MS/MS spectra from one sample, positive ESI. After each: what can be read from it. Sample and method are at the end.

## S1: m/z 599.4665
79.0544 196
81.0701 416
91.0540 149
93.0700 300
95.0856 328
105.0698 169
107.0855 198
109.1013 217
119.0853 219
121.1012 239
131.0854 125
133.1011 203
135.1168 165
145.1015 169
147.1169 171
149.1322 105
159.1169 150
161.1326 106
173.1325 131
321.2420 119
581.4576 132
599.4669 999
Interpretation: The ion is C38H63O5+. Elutes at 12.1 min.

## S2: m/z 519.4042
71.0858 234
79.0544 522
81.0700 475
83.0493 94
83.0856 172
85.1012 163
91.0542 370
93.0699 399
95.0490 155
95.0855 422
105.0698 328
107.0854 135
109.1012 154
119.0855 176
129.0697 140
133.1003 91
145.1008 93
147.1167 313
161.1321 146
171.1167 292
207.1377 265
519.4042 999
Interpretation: Tentative composition C32H55O5+. Elutes at 12.2 min.

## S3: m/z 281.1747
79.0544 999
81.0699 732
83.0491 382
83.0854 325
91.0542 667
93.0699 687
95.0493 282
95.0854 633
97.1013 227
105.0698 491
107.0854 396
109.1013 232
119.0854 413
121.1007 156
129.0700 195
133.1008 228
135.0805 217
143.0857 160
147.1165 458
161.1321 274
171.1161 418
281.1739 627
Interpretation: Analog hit: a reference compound | C=C(C(=O)O)C1CCC2(C)CCCC(=C)C2C1O | [M+H]+ | delta +30.0106 | +CH2O. Ion C16H25O4+, neutral C16H24O4. The link is tentative. Elutes at 12.2 min.

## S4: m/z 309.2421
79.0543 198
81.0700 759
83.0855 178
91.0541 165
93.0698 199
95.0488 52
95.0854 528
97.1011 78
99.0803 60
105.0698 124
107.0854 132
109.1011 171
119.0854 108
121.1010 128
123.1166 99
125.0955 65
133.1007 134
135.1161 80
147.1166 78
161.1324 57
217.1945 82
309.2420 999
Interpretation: Peaks explained: 109.1011 C8H13+, 95.0854 C7H11+, 93.0698 C7H9+, 83.0855 C6H11+, 81.0700 C6H9+, 79.0543 C6H7+. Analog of FA 18:3;O; mass difference +14.0157, +CH2. Ion C19H33O3+, neutral C19H32O3. Reads as one more CH2 (methylated form or homolog). The link is tentative. Elutes at 12.4 min.

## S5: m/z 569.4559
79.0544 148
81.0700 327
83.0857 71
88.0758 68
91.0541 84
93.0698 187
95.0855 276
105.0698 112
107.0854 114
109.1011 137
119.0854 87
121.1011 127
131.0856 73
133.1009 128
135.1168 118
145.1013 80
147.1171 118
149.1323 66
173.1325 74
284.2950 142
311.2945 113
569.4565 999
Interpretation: Main product ions: 95.0855 C7H11+, 93.0698 C7H9+, 81.0700 C6H9+. The ion is C37H61O4+. Elutes at 12.4 min.

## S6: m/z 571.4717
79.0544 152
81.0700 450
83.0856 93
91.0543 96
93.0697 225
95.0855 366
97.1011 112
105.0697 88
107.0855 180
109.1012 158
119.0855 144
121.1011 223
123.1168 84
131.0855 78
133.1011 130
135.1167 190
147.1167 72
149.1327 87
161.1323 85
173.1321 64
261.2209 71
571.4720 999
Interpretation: The ion is C37H63O4+. Elutes at 13.0 min.

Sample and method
Listed for the study as a whole: Homo sapiens, Solanum lycopersicum
Acquired on: Q Exactive
This injection: group: mixture percent fecal 1_fecal 2_tomato_serum: 25_0_75_0; method: C18-RTshift chromatography, positive mode, Q Exactive; extract: 70/30 methanol/water, SPE; material: mixture of extracts
Data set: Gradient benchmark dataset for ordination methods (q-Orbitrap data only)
